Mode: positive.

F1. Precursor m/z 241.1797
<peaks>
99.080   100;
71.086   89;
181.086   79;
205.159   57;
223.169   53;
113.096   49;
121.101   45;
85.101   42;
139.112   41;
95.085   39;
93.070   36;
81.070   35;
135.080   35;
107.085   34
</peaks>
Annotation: Ion formula C14H25O3+; adduct and structure open. Confidence 0.98. Elutes at 226 s.
Annotated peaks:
  71.086: C5H11+
  81.070: C6H9+
  85.101: C6H13+
  93.070: C7H9+
  95.085: C7H11+
  99.080: C6H11O+
  107.085: C8H11+
  113.096: C7H13O+
  121.101: C9H13+
  139.112: C9H15O+
  205.159: C14H21O+ loss of 2 H2O
  223.169: C14H23O2+ loss of H2O

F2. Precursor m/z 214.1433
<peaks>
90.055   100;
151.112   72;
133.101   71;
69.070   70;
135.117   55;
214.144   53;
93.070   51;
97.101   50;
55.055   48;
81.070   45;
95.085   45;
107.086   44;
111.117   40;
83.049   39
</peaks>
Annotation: Ion formula C11H20NO3+; adduct and structure open. Likely class: Carboxylic acids and derivatives. Confidence 1.00. Elutes at 227 s.
Annotated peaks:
  55.055: C4H7+
  69.070: C5H9+
  81.070: C6H9+
  83.049: C5H7O+
  90.055: C3H8NO2+
  93.070: C7H9+
  95.085: C7H11+
  97.101: C7H13+
  107.086: C8H11+
  111.117: C8H15+
  133.101: C10H13+ loss of CH7NO3
  135.117: C10H15+ loss of CH5NO3
  151.112: C10H15O+ loss of CH5NO2
  214.144: precursor

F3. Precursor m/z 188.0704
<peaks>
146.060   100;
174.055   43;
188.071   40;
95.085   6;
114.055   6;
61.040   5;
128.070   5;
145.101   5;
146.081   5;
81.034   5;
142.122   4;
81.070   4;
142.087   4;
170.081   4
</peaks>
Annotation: Ion formula C11H10NO2+; adduct and structure open. Confidence 1.00. Elutes at 227 s.
Annotated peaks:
  81.034: C5H5O+
  146.060: C9H8NO+ loss of C2H2O
  174.055: C10H8NO2+ loss of CH2
  188.071: precursor

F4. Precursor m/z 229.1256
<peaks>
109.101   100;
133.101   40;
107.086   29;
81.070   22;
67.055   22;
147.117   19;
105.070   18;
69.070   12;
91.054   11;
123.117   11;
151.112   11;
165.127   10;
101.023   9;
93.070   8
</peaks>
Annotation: Ion formula C12H21O2S+; adduct and structure open. Confidence 0.97. Elutes at 228 s.
Annotated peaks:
  67.055: C5H7+
  69.070: C5H9+
  81.070: C6H9+
  91.054: C7H7+
  93.070: C7H9+
  105.070: C8H9+
  107.086: C8H11+
  109.101: C8H13+
  123.117: C9H15+
  133.101: C10H13+ loss of C2H8O2S
  147.117: C11H15+ loss of CH6O2S
  151.112: C10H15O+ loss of C2H6OS
  165.127: C11H17O+ loss of CH4OS

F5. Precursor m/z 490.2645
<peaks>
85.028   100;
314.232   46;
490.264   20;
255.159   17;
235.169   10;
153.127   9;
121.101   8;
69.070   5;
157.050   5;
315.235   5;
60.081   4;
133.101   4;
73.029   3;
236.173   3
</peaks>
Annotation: Ion formula C23H40NO10+; adduct and structure open. Likely class: Fatty Acyls. Confidence 0.94. Elutes at 229 s.
Annotated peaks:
  60.081: C3H10N+
  69.070: C5H9+
  85.028: C4H5O2+
  121.101: C9H13+
  153.127: C10H17O+
  157.050: C7H9O4+
  235.169: C15H23O2+
  255.159: C14H23O4+
  314.232: C17H32NO4+
  490.264: precursor

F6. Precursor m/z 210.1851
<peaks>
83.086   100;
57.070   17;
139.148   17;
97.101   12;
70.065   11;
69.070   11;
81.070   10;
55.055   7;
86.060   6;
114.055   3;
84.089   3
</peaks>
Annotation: Ion formula C13H24NO+; adduct and structure open. Confidence 0.96. Elutes at 230 s.
Annotated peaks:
  55.055: C4H7+
  57.070: C4H9+
  69.070: C5H9+
  70.065: C4H8N+
  81.070: C6H9+
  83.086: C6H11+
  86.060: C4H8NO+
  97.101: C7H13+
  139.148: C10H19+ loss of C3H5NO

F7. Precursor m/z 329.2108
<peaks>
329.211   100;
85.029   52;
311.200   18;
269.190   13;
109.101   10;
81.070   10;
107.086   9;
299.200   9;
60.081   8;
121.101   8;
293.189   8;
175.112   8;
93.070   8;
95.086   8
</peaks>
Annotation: Ion formula C21H29O3+; adduct and structure open. Confidence 1.00. Elutes at 230 s.
Annotated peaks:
  81.070: C6H9+
  85.029: C4H5O2+
  93.070: C7H9+
  95.086: C7H11+
  107.086: C8H11+
  109.101: C8H13+
  121.101: C9H13+
  175.112: C12H15O+
  269.190: C19H25O+ loss of C2H4O2
  293.189: C21H25O+ loss of 2 H2O
  299.200: C20H27O2+ loss of CH2O
  311.200: C21H27O2+ loss of H2O
  329.211: precursor

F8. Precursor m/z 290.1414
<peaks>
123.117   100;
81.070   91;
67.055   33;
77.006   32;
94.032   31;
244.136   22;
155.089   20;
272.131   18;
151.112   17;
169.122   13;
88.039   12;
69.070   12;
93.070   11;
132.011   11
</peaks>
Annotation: C13H24NO4S+; most likely C13H23NO4S as [M+H]+. No structure assigned. Likely class: Carboxylic acids and derivatives. Confidence 0.81. Elutes at 230 s.
Annotated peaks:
  67.055: C5H7+
  69.070: C5H9+
  77.006: C2H5OS+
  81.070: C6H9+
  88.039: C3H6NO2+
  93.070: C7H9+
  94.032: C2H8NOS+
  123.117: C9H15+
  132.011: C4H6NO2S+
  151.112: C10H15O+
  155.089: C9H15S+
  169.122: C10H17O2+
  244.136: C12H22NO2S+ loss of CH2O2
  272.131: C13H22NO3S+ loss of H2O

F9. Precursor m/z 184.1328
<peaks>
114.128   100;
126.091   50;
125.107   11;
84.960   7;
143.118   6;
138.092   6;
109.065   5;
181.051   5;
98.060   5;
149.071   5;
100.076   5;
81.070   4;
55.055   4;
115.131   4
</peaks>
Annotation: Ion formula C10H18NO2+; adduct and structure open. Confidence 0.99. Elutes at 230 s.
Possible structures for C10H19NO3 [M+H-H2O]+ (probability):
  N-Acetylaminooctanoic acid, CCCCCCC(NC(C)=O)C(=O)O, p=0.29
  not listed, p=0.71
Annotated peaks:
  55.055: C4H7+
  81.070: C6H9+
  98.060: C5H8NO+ loss of C5H10O
  100.076: C5H10NO+ loss of C5H8O
  109.065: C7H9O+ loss of C3H9NO
  114.128: C7H16N+ loss of C3H2O2
  126.091: C7H12NO+ loss of C3H6O
  138.092: C8H12NO+ loss of C2H6O

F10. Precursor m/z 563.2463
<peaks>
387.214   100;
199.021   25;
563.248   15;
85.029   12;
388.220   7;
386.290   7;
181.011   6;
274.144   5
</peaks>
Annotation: C27H40NaO11+; most likely C27H40O11 as [M+Na]+. No structure assigned. Confidence 0.96. Elutes at 231 s.
Possible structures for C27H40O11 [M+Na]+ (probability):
  Tetrahydroaldosterone-3-glucuronide, CC12CCC(OC3OC(C(=O)O)C(O)C(O)C3O)CC1CCC1C2C2CC3(C(O)O2)C(C(=O)CO)CCC13, p=0.16
  CC12CCC(O)CC1CCC1C2C(=O)CC2(C)C1CCC2(O)C(=O)COC1OC(C(=O)O)C(O)C(O)C1O, p=0.12
  not listed, p=0.72
Annotated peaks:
  85.029: C4H5O2+
  181.011: C6H6NaO5+
  199.021: C6H8NaO6+
  387.214: C21H32NaO5+
  563.248: precursor

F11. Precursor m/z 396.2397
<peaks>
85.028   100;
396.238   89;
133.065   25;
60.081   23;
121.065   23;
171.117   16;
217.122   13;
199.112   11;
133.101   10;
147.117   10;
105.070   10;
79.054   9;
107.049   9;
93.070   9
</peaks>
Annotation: Lipid: CAR 14:4;O2 (C21H33NO6, [M+H]+). Elutes at 231 s.
Annotated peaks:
  60.081: C3H10N+
  79.054: C6H7+
  85.028: C4H5O2+
  93.070: C7H9+
  105.070: C8H9+
  107.049: C7H7O+
  121.065: C8H9O+
  133.065: C9H9O+
  133.101: C10H13+
  147.117: C11H15+
  171.117: C13H15+
  199.112: C14H15O+
  217.122: C14H17O2+
  396.238: precursor

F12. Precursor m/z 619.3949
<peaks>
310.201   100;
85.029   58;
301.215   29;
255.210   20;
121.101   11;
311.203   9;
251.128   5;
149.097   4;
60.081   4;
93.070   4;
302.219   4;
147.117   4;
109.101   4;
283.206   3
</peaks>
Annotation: Ion formula C34H55N2O8+; adduct and structure open. Confidence 0.99. Elutes at 231 s.
Annotated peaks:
  60.081: C3H10N+
  85.029: C4H5O2+
  121.101: C9H13+
  149.097: C10H13O+
  251.128: C14H19O4+
  255.210: C19H27+
  301.215: C20H29O2+
  310.201: C17H28NO4+

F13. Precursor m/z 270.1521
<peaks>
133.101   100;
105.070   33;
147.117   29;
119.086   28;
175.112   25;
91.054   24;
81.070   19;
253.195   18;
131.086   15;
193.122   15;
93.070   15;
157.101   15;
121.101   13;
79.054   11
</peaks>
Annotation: Ion formula C14H24NO2S+; adduct and structure open. Another ion of the same compound would help confirm this. Confidence 0.93. Elutes at 232 s.
Annotated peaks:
  79.054: C6H7+
  81.070: C6H9+
  91.054: C7H7+
  93.070: C7H9+
  105.070: C8H9+
  119.086: C9H11+
  121.101: C9H13+
  131.086: C10H11+
  133.101: C10H13+
  147.117: C11H15+
  157.101: C12H13+
  175.112: C12H15O+ loss of C2H9NOS
  193.122: C12H17O2+ loss of C2H7NS

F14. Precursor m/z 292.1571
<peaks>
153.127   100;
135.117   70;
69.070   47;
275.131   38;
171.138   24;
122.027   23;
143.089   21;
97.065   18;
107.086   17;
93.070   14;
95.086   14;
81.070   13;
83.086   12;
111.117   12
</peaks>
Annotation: C13H26NO4S+; most likely C13H25NO4S as [M+H]+. No structure assigned. Confidence 0.99. Elutes at 233 s.
Possible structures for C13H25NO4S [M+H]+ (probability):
  CCCCCCCC(CC(=O)O)SCC(N)C(=O)O (in silico), p=0.17
  not listed, p=0.83
Annotated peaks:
  69.070: C5H9+
  81.070: C6H9+
  83.086: C6H11+
  93.070: C7H9+
  95.086: C7H11+
  97.065: C6H9O+
  107.086: C8H11+
  111.117: C8H15+
  122.027: C3H8NO2S+
  135.117: C10H15+
  143.089: C8H15S+
  153.127: C10H17O+
  171.138: C10H19O2+
  275.131: C13H23O4S+ loss of NH3

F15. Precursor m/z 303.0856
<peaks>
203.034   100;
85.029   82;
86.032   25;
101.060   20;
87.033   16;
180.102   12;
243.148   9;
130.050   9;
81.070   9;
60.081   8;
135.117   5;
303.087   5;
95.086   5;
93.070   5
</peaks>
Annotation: C16H15O6+; most likely C16H14O6 as [M+H]+. No structure assigned. Likely class: Coumarins and derivatives. Confidence 0.92. Elutes at 233 s.
Annotated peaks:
  81.070: C6H9+
  85.029: C4H5O2+
  93.070: C7H9+
  101.060: C5H9O2+
  203.034: C11H7O4+
  303.087: precursor

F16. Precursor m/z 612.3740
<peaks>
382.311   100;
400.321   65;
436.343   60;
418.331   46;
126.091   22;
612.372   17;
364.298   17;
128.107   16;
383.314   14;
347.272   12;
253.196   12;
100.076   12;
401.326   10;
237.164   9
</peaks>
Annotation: C32H54NO10+; most likely C32H53NO10 as [M+H]+. No structure assigned. Confidence 0.91. Elutes at 234 s.
Annotated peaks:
  100.076: C5H10NO+
  126.091: C7H12NO+
  128.107: C7H14NO+
  237.164: C18H21+
  253.196: C19H25+
  364.298: C23H40O3+•
  382.311: C26H40NO+
  400.321: C26H42NO2+
  418.331: C26H44NO3+
  436.343: C26H46NO4+
  612.372: precursor

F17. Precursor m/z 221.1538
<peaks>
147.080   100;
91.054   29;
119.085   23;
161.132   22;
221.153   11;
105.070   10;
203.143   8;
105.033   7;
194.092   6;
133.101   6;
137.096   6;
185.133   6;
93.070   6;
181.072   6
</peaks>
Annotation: Ion formula C14H21O2+; adduct and structure open. Confidence 1.00. Elutes at 235 s.
Annotated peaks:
  91.054: C7H7+
  93.070: C7H9+
  105.033: C7H5O+
  105.070: C8H9+
  119.085: C9H11+
  133.101: C10H13+ loss of C4H8O2
  137.096: C9H13O+ loss of C5H8O
  147.080: C10H11O+ loss of C4H10O
  161.132: C12H17+ loss of C2H4O2
  185.133: C14H17+ loss of 2 H2O
  203.143: C14H19O+ loss of H2O
  221.153: precursor

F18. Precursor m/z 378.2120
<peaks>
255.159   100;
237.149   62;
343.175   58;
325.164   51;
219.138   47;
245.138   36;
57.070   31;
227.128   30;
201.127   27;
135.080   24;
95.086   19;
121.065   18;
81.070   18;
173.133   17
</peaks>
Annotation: C17H32NO8+; most likely C17H28O8 as [M+NH4]+. No structure assigned. Confidence 0.93. Elutes at 235 s.
Annotated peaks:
  57.070: C4H9+
  81.070: C6H9+
  95.086: C7H11+
  121.065: C8H9O+
  135.080: C9H11O+
  173.133: C13H17+
  201.127: C14H17O+
  219.138: C14H19O2+
  227.128: C12H19O4+
  237.149: C14H21O3+
  245.138: C12H21O5+
  255.159: C14H23O4+
  325.164: C17H25O6+ loss of 2 H2O + NH3
  343.175: C17H27O7+ loss of H2O + NH3

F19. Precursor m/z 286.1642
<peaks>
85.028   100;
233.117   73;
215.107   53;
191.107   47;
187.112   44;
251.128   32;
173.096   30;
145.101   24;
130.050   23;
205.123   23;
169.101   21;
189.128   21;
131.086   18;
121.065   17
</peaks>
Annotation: Lipid: CAR 7:2;O (C14H23NO5, [M+H]+). Elutes at 238 s.
Annotated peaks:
  85.028: C4H5O2+
  121.065: C8H9O+
  130.050: C5H8NO3+
  131.086: C10H11+
  145.101: C11H13+
  169.101: C13H13+
  173.096: C12H13O+
  187.112: C13H15O+ loss of CH9NO4
  189.128: C13H17O+ loss of CH7NO4
  191.107: C12H15O2+ loss of C2H9NO3
  205.123: C13H17O2+ loss of CH7NO3
  215.107: C14H15O2+ loss of H9NO3
  233.117: C14H17O3+ loss of 2 H2O + NH3
  251.128: C14H19O4+ loss of H2O + NH3

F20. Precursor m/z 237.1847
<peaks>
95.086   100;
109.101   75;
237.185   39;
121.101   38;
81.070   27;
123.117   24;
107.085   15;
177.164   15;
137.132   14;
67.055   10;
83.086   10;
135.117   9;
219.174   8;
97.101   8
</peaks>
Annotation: Ion formula C15H25O2+; adduct and structure open. Confidence 1.00. Elutes at 241 s.
Annotated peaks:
  67.055: C5H7+
  81.070: C6H9+
  83.086: C6H11+
  95.086: C7H11+
  97.101: C7H13+
  107.085: C8H11+
  109.101: C8H13+
  121.101: C9H13+
  123.117: C9H15+
  135.117: C10H15+
  137.132: C10H17+
  177.164: C13H21+ loss of C2H4O2
  219.174: C15H23O+ loss of H2O
  237.185: precursor

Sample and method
Source: Homo sapiens
MS platform: Q Exactive
Study design: Urine metabolomics of children and adolescents comparing healthy participants with those with type 1 diabetes. Untargeted LC-MS/MS profiling of urine samples, with solvent blanks, washes and standard mixes as controls.
Preparation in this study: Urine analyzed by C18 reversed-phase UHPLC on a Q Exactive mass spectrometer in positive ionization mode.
Clinical group: healthy
Material: urine
Method: C18 RP-UHPLC positive mode, Q Exactive
Dataset: SEED Grants - - Urine
MassIVE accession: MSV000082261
